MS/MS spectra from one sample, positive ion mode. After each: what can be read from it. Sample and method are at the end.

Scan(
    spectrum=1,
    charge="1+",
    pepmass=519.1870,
    ms2=[(137.0596, 71, "C8H9O2+"), (161.0591, 16, "C10H9O2+"), (163.0752, 21, "C10H11O2+"), (165.0550, 14, "C9H9O3+"), (175.0750, 9, "C11H11O2+"), (191.0701, 19, "C11H11O3+"), (203.0701, 9, "C12H11O3+"), (215.0704, 9, "C13H11O3+"), (217.0864, 26, "C13H13O3+"), (261.0920, 10, "C18H13O2+"), (277.0861, 15, "C18H13O3+"), (279.1004, 10), (289.0855, 43), (291.1008, 16), (294.0901, 8), (307.0953, 85), (309.1122, 37, "C19H17O4+"), (321.1118, 100, "C20H17O4+ (loss of C6H14O7)"), (323.1273, 29, "C20H19O4+ (loss of C6H12O7)"), (327.1220, 92, "C19H19O5+ (loss of C7H12O6)"), (339.1229, 73, "C20H19O5+ (loss of C6H12O6)"), (357.1335, 35, "C20H21O6+ (loss of C6H10O5)")]
)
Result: Ion formula C26H31O11+; adduct and structure open. RT 5.1 min.

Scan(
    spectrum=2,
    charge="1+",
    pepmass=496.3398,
    ms2=[(86.0970, 7, "C5H12N+"), (104.1073, 78, "C5H14NO+"), (184.0732, 100, "C5H15NO4P+"), (258.1101, 2), (313.2730, 3), (334.7445, 2), (334.7851, 4), (478.3298, 9, "C24H49NO6P+ (loss of H2O)"), (496.3392, 32, "precursor")]
)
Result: lysophosphatidylcholine; LPC 16:0; C24H50NO7P; [M+H]+. RT 6.3 min.

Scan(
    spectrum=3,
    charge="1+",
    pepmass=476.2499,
    ms2=[(119.0856, 4), (133.1012, 46, "C10H13+"), (135.1168, 7, "C10H15+"), (175.1480, 100, "C13H19+"), (193.1587, 69, "C13H21O+"), (334.8050, 2), (334.8456, 5)]
)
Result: Ion C22H38NO10+, likely [M+NH4]+ of C22H34O10; structure open. RT 5.4 min.
Candidates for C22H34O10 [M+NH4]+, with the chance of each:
CC1=CC(=O)CC(C)(C)C1CCC(C)OC1OC(COC(=O)CC(=O)O)C(O)C(O)C1O (26%)
other (74%)

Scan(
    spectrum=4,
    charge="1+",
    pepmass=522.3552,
    ms2=[(86.0969, 6, "C5H12N+"), (104.1073, 62, "C5H14NO+"), (124.9998, 2), (184.0732, 100, "C5H15NO4P+"), (337.2729, 13, "C21H37O3+ (loss of C5H16NO4P)"), (504.3443, 6, "C26H51NO6P+ (loss of H2O)"), (522.3539, 22, "precursor")]
)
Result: lysophosphatidylcholine; LPC 18:1; C26H52NO7P; [M+H]+. RT 7.2 min.

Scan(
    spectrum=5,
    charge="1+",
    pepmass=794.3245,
    ms2=[(69.0884, 5), (82.9135, 8), (96.9021, 5), (167.0701, 27, "C9H11O3+"), (179.0702, 7, "C10H11O3+"), (181.0491, 43, "C9H9O4+"), (191.0700, 100, "C11H11O3+"), (219.1026, 11, "C13H15O3+"), (233.0804, 9, "C13H13O4+"), (235.0969, 9, "C13H15O4+"), (263.0912, 41, "C14H15O5+"), (325.1053, 10), (334.7152, 17), (334.7577, 16), (357.1324, 11, "C20H21O6+"), (381.1332, 7, "C22H21O6+"), (385.1270, 21), (417.1531, 40), (537.0750, 6), (549.8465, 7), (670.4515, 7), (746.2148, 10)]
)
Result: Ion C38H52NO17+, likely [M+NH4]+ of C38H48O17; structure open. RT 4.9 min.

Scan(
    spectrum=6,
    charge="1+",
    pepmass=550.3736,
    ms2=[(75.0446, 2), (131.1066, 6, "C7H15O2+"), (135.0804, 30, "C9H11O+"), (173.0960, 10, "C12H13O+"), (175.1117, 3), (191.1063, 3), (209.1170, 3), (235.1326, 2), (253.1431, 4, "C14H21O4+"), (265.1794, 100, "C16H25O3+"), (309.2057, 13, "C18H29O4+")]
)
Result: Ion formula C31H52NO7+; adduct and structure open. RT 8.4 min.

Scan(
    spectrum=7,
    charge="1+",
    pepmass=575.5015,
    ms2=[(55.0550, 7, "C4H7+"), (57.0706, 23, "C4H9+"), (67.0549, 18, "C5H7+"), (69.0705, 15, "C5H9+"), (71.0862, 18, "C5H11+"), (79.0548, 4, "C6H7+"), (81.0704, 33, "C6H9+"), (83.0860, 20, "C6H11+"), (85.1016, 13, "C6H13+"), (93.0704, 6, "C7H9+"), (95.0859, 37, "C7H11+"), (97.1015, 15, "C7H13+"), (107.0857, 6, "C8H11+"), (109.1014, 23, "C8H13+"), (111.1172, 5, "C8H15+"), (121.1012, 8, "C9H13+"), (123.1170, 12, "C9H15+"), (135.1167, 6, "C10H15+"), (137.1324, 6, "C10H17+"), (239.2368, 7, "C16H31O+"), (263.2368, 6, "C18H31O+"), (575.5013, 100, "precursor")]
)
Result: Ion C37H67O4+, likely [M+H-H2O]+ of C37H68O5; structure open. Class: Glycerolipids. RT 7.6 min.

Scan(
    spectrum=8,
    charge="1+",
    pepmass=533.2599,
    ms2=[(69.0345, 8, "C4H5O+"), (78.9172, 4), (85.0289, 64, "C4H5O2+"), (97.0289, 19, "C5H5O2+"), (109.0290, 5, "C6H5O2+"), (127.0392, 31, "C6H7O3+"), (135.0808, 10, "C9H11O+"), (145.0493, 51, "C6H9O4+"), (165.1271, 20, "C11H17O+"), (171.0643, 4), (175.1482, 5, "C13H19+"), (191.1429, 100, "C13H19O+"), (193.1589, 11, "C13H21O+"), (209.1538, 18, "C13H21O2+"), (291.0384, 6), (308.9953, 4), (334.7983, 17), (334.8655, 5), (353.1946, 8), (371.2059, 10, "C19H31O7+ (loss of C6H10O5)"), (487.1855, 6), (533.2610, 20, "precursor")]
)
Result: Ion formula C25H41O12+; adduct and structure open. RT 5.3 min.

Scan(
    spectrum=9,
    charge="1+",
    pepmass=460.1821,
    ms2=[(69.0342, 4, "C4H5O+"), (73.0287, 3), (81.0340, 3), (85.0288, 38, "C4H5O2+"), (87.0082, 7, "C3H3O3+"), (97.0287, 12, "C5H5O2+"), (99.0444, 6, "C5H7O2+"), (105.0186, 23, "C3H5O4+"), (108.0447, 8), (109.0286, 20, "C6H5O2+"), (126.0551, 4), (127.0391, 44, "C6H7O3+"), (145.0495, 27, "C6H9O4+"), (147.0284, 3), (154.0627, 3), (159.0283, 18, "C6H7O5+"), (163.0755, 12, "C10H11O2+"), (195.1015, 100, "C11H15O3+"), (230.0650, 3), (231.0498, 14, "C9H11O7+"), (248.0761, 5, "C9H14NO7+"), (334.8102, 9)]
)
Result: Ion C20H30NO11+, likely [M+NH4]+ of C20H26O11; structure open. RT 5.4 min.
Candidates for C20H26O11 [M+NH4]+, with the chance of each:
C=CCc1cc(OC)c(OC2OC(COC(=O)CC(=O)O)C(O)C(O)C2O)c(OC)c1 (in silico) (11%)
other (89%)

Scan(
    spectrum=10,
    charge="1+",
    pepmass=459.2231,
    ms2=[(85.0289, 3), (109.1013, 2), (119.0858, 4), (127.0393, 3), (133.1013, 3), (135.1169, 4, "C10H15+"), (137.0959, 4, "C9H13O+"), (175.1481, 13, "C13H19+"), (193.1589, 13, "C13H21O+"), (211.1691, 100, "C13H23O2+")]
)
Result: Ion formula C22H35O10+; adduct and structure open. RT 5.3 min.

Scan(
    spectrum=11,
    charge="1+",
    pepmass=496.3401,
    ms2=[(86.0968, 7, "C5H12N+"), (104.1073, 70, "C5H14NO+"), (184.0733, 100, "C5H15NO4P+"), (334.8604, 3), (334.9025, 5), (478.3277, 10), (496.3394, 29, "precursor")]
)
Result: [M+H]+ of LPC 16:0, C24H50NO7P (rule-based lipid annotation). RT 5.9 min.

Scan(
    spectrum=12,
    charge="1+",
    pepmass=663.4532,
    ms2=[(57.0707, 3), (383.1409, 4, "C22H24O4P+"), (439.2027, 26, "C26H32O4P+"), (495.2654, 100, "C30H40O4P+ (loss of C12H24)"), (551.3281, 69, "C34H48O4P+ (loss of C8H16)"), (607.3906, 37, "C38H56O4P+ (loss of C4H8)"), (663.4542, 11, "precursor")]
)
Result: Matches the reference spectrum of Tris(2,4-di-tert-butylphenyl)phosphate. Formula C42H63O4P, ion [M+H]+, structure CC(C)(C)c1ccc(OP(=O)(Oc2ccc(C(C)(C)C)cc2C(C)(C)C)Oc2ccc(C(C)(C)C)cc2C(C)(C)C)c(C(C)(C)C)c1. RT 7.7 min.

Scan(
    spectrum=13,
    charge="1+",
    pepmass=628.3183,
    ms2=[(69.0341, 10, "C4H5O+"), (81.0704, 55, "C6H9+"), (85.0290, 16, "C4H5O2+"), (87.0445, 23, "C4H7O2+"), (95.0858, 8, "C7H11+"), (97.0289, 35, "C5H5O2+"), (115.0392, 90, "C5H7O3+"), (127.0390, 10, "C6H7O3+"), (133.0495, 100, "C5H9O4+"), (137.1325, 33, "C10H17+"), (145.0495, 25, "C6H9O4+"), (163.0602, 10, "C6H11O5+"), (167.0703, 3), (169.0500, 3), (223.0606, 2), (241.0702, 7, "C11H13O6+"), (259.0806, 14, "C11H15O7+"), (277.0907, 7), (295.1022, 11, "C11H19O9+"), (325.1116, 3), (503.4943, 2), (610.6051, 3)]
)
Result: Ion C27H50NO15+, likely [M+NH4]+ of C27H46O15; structure open. RT 5.0 min.

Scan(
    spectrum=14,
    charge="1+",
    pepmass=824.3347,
    ms2=[(121.0647, 3), (149.0598, 11, "C9H9O2+"), (153.0912, 5, "C9H13O2+"), (167.0699, 9, "C9H11O3+"), (177.0547, 15, "C10H9O3+"), (181.0496, 25, "C9H9O4+"), (181.0857, 17, "C10H13O3+"), (191.0702, 44, "C11H11O3+"), (195.0651, 3), (209.0806, 100, "C11H13O4+"), (219.1009, 3), (233.0803, 3), (235.0970, 5, "C13H15O4+"), (263.0905, 18), (357.1330, 6, "C20H21O6+"), (369.1263, 2), (385.1279, 5, "C21H21O7+"), (399.1458, 3), (417.1538, 20, "C22H25O8+")]
)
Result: Ion C39H54NO18+, likely [M+NH4]+ of C39H50O18; structure open. RT 5.0 min.
Candidates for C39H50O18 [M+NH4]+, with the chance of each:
COc1cc(C2OCC3C(c4cc(OC)c(OC(CO)C(O)c5cc(OC)c(OC6OC(CO)C(O)C(O)C6O)c(OC)c5)c(OC)c4)OCC23)cc(OC)c1O (9%)
COc1cc(C(O)C(CO)Oc2c(OC)cc(C3OCC4C(c5cc(OC)c(OC6OC(CO)C(O)C(O)C6O)c(OC)c5)OCC34)cc2OC)cc(OC)c1O (7%)
other (84%)

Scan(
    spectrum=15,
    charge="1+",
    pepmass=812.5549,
    ms2=[(57.0708, 4), (71.0861, 4), (81.0704, 3), (83.0861, 4), (85.1016, 4), (95.0860, 5, "C7H11+"), (109.1015, 3), (184.0729, 3), (191.0002, 2), (239.2363, 11, "C16H31O+"), (257.2474, 3), (313.2733, 100, "C19H37O3+"), (465.2532, 3), (539.2881, 11, "C25H47O10S+"), (551.5025, 41, "C35H67O4+")]
)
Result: Fragments are those of a sulfoquinovosyldiacylglycerol. Mass fits SQDG 16:0_16:0, C41H78O12S, as [M+NH4]+. The spectrum gives chain length, not branching or attachment site. RT 7.3 min.

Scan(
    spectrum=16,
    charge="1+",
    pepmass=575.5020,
    ms2=[(57.0707, 18, "C4H9+"), (67.0549, 13, "C5H7+"), (69.0706, 17, "C5H9+"), (71.0862, 15, "C5H11+"), (81.0704, 38, "C6H9+"), (83.0861, 18, "C6H11+"), (85.1017, 12, "C6H13+"), (93.0703, 5, "C7H9+"), (95.0860, 35, "C7H11+"), (97.1017, 13, "C7H13+"), (107.0855, 6, "C8H11+"), (109.1013, 16, "C8H13+"), (111.1176, 8, "C8H15+"), (121.1014, 7, "C9H13+"), (123.1167, 10, "C9H15+"), (133.1017, 6, "C10H13+"), (137.1326, 6, "C10H17+"), (265.0862, 6), (334.7026, 14), (334.7418, 8), (368.9550, 6), (575.5024, 100, "precursor")]
)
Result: Ion C37H67O4+, likely [M+H-H2O]+ of C37H68O5; structure open. RT 6.9 min.

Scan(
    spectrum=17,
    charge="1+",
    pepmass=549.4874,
    ms2=[(55.0550, 11, "C4H7+"), (57.0706, 38, "C4H9+"), (67.0548, 7, "C5H7+"), (69.0705, 28, "C5H9+"), (71.0862, 32, "C5H11+"), (81.0704, 14, "C6H9+"), (83.0861, 43, "C6H11+"), (85.1017, 22, "C6H13+"), (95.0859, 24, "C7H11+"), (97.1016, 40, "C7H13+"), (104.1073, 7), (109.1014, 13, "C8H13+"), (111.1171, 17, "C8H15+"), (123.1169, 8, "C9H15+"), (125.1326, 6, "C9H17+"), (177.0885, 9), (184.0731, 10, "C9H12O4+•"), (207.0987, 8), (223.1302, 5), (239.2369, 14, "C16H31O+"), (253.1407, 6), (549.4872, 100, "precursor")]
)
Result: Ion formula C35H65O4+; adduct and structure open. RT 7.5 min.

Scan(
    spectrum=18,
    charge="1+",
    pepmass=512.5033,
    ms2=[(88.0760, 1), (102.0916, 1), (228.2321, 4, "C14H30NO+"), (256.2632, 42, "C16H34NO+"), (274.2731, 2), (283.2628, 33, "C18H35O2+"), (311.2940, 4, "C20H39O2+"), (512.5034, 100, "precursor")]
)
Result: Ion formula C32H66NO3+; adduct and structure open. RT 8.1 min.

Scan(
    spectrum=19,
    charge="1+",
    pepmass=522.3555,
    ms2=[(86.0969, 6, "C5H12N+"), (104.1073, 65, "C5H14NO+"), (184.0732, 100, "C5H15NO4P+"), (334.8111, 3), (504.3459, 9, "C26H51NO6P+ (loss of H2O)"), (522.3547, 28, "precursor")]
)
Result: lysophosphatidylcholine; LPC 18:1; C26H52NO7P; [M+H]+. RT 6.7 min.

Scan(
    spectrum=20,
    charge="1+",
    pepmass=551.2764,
    ms2=[(98.9845, 80, "H4O4P+"), (133.0646, 2), (135.0804, 8, "C9H11O+"), (155.0467, 15, "C4H12O4P+"), (161.0960, 3), (173.0960, 9, "C12H13O+"), (191.1065, 100, "C12H15O2+"), (211.1094, 5, "C8H20O4P+"), (305.1526, 4)]
)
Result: Ion C29H44O8P+, likely [M+H]+ of C29H43O8P; structure open. RT 8.1 min.
Candidates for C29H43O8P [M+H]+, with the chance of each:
CCCCOP(=O)(OCCCC)OCC(O)COc1ccc(C(C)(C)c2ccc(OCC3CO3)cc2)cc1 (in silico) (20%)
other (80%)

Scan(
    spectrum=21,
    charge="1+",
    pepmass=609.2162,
    ms2=[(113.1252, 3), (117.1477, 3), (285.1093, 7, "C15H18NaO4+"), (298.9130, 4), (334.7399, 11), (334.7822, 6), (334.8030, 6), (423.1095, 4), (427.4099, 4), (447.1619, 100, "C21H28NaO9+ (loss of C6H10O5)"), (609.2143, 82, "precursor")]
)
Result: Ion C27H38NaO14+, likely [M+Na]+ of C27H38O14; structure open. This ion alone may not settle the call. RT 5.2 min.

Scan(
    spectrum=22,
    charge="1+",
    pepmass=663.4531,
    ms2=[(57.0706, 3), (383.1414, 4, "C22H24O4P+"), (439.2028, 24, "C26H32O4P+"), (495.2655, 100, "C30H40O4P+ (loss of C12H24)"), (551.3281, 61, "C34H48O4P+ (loss of C8H16)"), (607.3906, 35, "C38H56O4P+ (loss of C4H8)"), (663.4531, 10, "precursor")]
)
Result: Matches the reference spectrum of Tris(2,4-di-tert-butylphenyl)phosphate. Formula C42H63O4P, ion [M+H]+, structure CC(C)(C)c1ccc(OP(=O)(Oc2ccc(C(C)(C)C)cc2C(C)(C)C)Oc2ccc(C(C)(C)C)cc2C(C)(C)C)c(C(C)(C)C)c1. RT 8.3 min.

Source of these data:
Sample origin: Thalictrum dioicum
MS platform: Orbitrap Fusion
Run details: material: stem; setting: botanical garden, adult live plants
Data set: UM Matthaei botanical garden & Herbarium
